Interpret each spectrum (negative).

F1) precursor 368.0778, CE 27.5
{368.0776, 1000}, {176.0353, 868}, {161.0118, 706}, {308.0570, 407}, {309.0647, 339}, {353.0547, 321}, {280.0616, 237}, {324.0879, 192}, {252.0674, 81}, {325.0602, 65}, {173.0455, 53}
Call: The ion is C19H14NO7-. Confidence 0.99.
Peak formulas, by exact mass: 176.0353 C9H6NO3- | 252.0674 C15H10NO3- | 280.0616 C16H10NO4- (C3H4O3 lost) | 308.0570 C17H10NO5- (C2H4O2 lost) | 309.0647 C17H11NO5-• | 324.0879 C18H14NO5- (CO2 lost) | 353.0547 C18H11NO7-• | 368.0776 precursor

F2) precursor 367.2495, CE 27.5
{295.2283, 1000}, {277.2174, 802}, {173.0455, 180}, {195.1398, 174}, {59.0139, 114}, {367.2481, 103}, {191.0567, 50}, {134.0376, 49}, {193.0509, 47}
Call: The ion is C21H35O5-. Confidence 0.97.
Peak formulas, by exact mass: 59.0139 C2H3O2- | 173.0455 C7H9O5- | 193.0509 C10H9O4- | 195.1398 C12H19O2- | 277.2174 C18H29O2- (C3H6O3 lost) | 295.2283 C18H31O3- (C3H4O2 lost) | 367.2481 precursor

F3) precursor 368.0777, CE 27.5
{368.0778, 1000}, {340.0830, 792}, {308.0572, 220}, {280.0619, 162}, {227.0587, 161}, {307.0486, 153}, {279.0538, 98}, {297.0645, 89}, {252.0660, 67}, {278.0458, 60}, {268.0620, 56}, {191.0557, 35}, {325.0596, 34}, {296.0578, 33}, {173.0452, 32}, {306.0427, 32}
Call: Best ion formula, uncertain: C19H14NO7-. Confidence 0.89.
Peak formulas, by exact mass: 227.0587 C13H9NO3-• | 252.0660 C15H10NO3- | 268.0620 C15H10NO4- | 279.0538 C16H9NO4-• | 280.0619 C16H10NO4- (C3H4O3 lost) | 296.0578 C16H10NO5- (C3H4O2 lost) | 297.0645 C16H11NO5-• | 307.0486 C17H9NO5-• | 308.0572 C17H10NO5- (C2H4O2 lost) | 340.0830 C18H14NO6- (CO lost) | 368.0778 precursor

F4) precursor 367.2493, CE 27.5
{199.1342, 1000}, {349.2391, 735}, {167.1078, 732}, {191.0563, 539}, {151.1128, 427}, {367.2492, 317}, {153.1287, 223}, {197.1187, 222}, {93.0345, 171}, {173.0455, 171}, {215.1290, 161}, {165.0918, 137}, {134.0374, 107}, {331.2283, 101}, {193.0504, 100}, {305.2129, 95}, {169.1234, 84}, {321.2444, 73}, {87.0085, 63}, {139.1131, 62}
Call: The ion is C21H35O5-. Confidence 0.99.
Peak formulas, by exact mass: 87.0085 C3H3O3- | 93.0345 C6H5O- | 134.0374 C8H6O2-• | 139.1131 C9H15O- | 151.1128 C10H15O- | 153.1287 C10H17O- | 165.0918 C10H13O2- | 167.1078 C10H15O2- | 169.1234 C10H17O2- | 173.0455 C7H9O5- | 193.0504 C10H9O4- | 197.1187 C11H17O3- | 199.1342 C11H19O3- | 215.1290 C11H19O4- | 305.2129 C19H29O3- (C2H6O2 lost) | 321.2444 C20H33O3- (CH2O2 lost) | 331.2283 C21H31O3- (2 H2O lost) | 349.2391 C21H33O4- (H2O lost) | 367.2492 precursor

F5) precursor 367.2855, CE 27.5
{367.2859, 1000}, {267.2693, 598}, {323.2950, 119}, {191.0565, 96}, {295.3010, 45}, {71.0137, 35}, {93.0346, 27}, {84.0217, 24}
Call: C22H39O4-; most likely C22H40O4 as [M-H]-. No structure assigned. Confidence 0.95.
Chance of each structure for C22H40O4 [M-H]-: Octadecyl fumarate, CCCCCCCCCCCCCCCCCCOC(=O)C=CC(=O)O 0.44 | other 0.56
Peak formulas, by exact mass: 71.0137 C3H3O2- | 93.0346 C6H5O- | 267.2693 C18H35O- | 295.3010 C20H39O- (C2O3 lost) | 323.2950 C21H39O2- (CO2 lost) | 367.2859 precursor

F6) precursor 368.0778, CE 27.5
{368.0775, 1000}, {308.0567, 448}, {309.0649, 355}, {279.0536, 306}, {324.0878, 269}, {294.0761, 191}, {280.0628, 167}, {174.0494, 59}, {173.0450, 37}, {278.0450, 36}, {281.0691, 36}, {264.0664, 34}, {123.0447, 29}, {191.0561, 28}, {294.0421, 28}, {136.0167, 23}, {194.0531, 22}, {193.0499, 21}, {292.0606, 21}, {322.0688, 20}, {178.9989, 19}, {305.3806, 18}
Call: The ion is C19H14NO7-. Confidence 0.95.
Peak formulas, by exact mass: 123.0447 C7H7O2- | 193.0499 C10H9O4- | 264.0664 C16H10NO3- | 279.0536 C16H9NO4-• | 280.0628 C16H10NO4- (C3H4O3 lost) | 292.0606 C17H10NO4- (C2H4O3 lost) | 308.0567 C17H10NO5- (C2H4O2 lost) | 309.0649 C17H11NO5-• | 324.0878 C18H14NO5- (CO2 lost) | 368.0775 precursor

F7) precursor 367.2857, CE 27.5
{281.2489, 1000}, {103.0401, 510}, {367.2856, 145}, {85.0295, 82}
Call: C22H39O4-; most likely C22H40O4 as [M-H]-. No structure assigned. Confidence 0.92.
Peak formulas, by exact mass: 85.0295 C4H5O2- | 103.0401 C4H7O3- | 281.2489 C18H33O2- (C4H6O2 lost) | 367.2856 precursor

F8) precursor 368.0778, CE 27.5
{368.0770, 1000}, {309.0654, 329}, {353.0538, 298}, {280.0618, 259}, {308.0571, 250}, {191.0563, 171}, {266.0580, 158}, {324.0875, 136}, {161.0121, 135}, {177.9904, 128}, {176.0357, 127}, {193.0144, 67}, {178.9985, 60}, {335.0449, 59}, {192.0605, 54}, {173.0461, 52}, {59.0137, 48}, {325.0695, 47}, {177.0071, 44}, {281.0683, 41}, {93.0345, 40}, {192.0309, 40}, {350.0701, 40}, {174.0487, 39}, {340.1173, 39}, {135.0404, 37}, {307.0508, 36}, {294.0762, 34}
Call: The ion is C19H14NO7-. Confidence 0.99.
Peak formulas, by exact mass: 59.0137 C2H3O2- | 93.0345 C6H5O- | 176.0357 C9H6NO3- | 192.0309 C9H6NO4- | 193.0144 C9H5O5- | 266.0580 C16H10O4-• | 280.0618 C16H10NO4- (C3H4O3 lost) | 294.0762 C17H12NO4- (C2H2O3 lost) | 308.0571 C17H10NO5- (C2H4O2 lost) | 309.0654 C17H11NO5-• | 324.0875 C18H14NO5- (CO2 lost) | 353.0538 C18H11NO7-• | 368.0770 precursor

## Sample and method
Source given for the study: Coptis chinensis
Instrument: Q Exactive
Study: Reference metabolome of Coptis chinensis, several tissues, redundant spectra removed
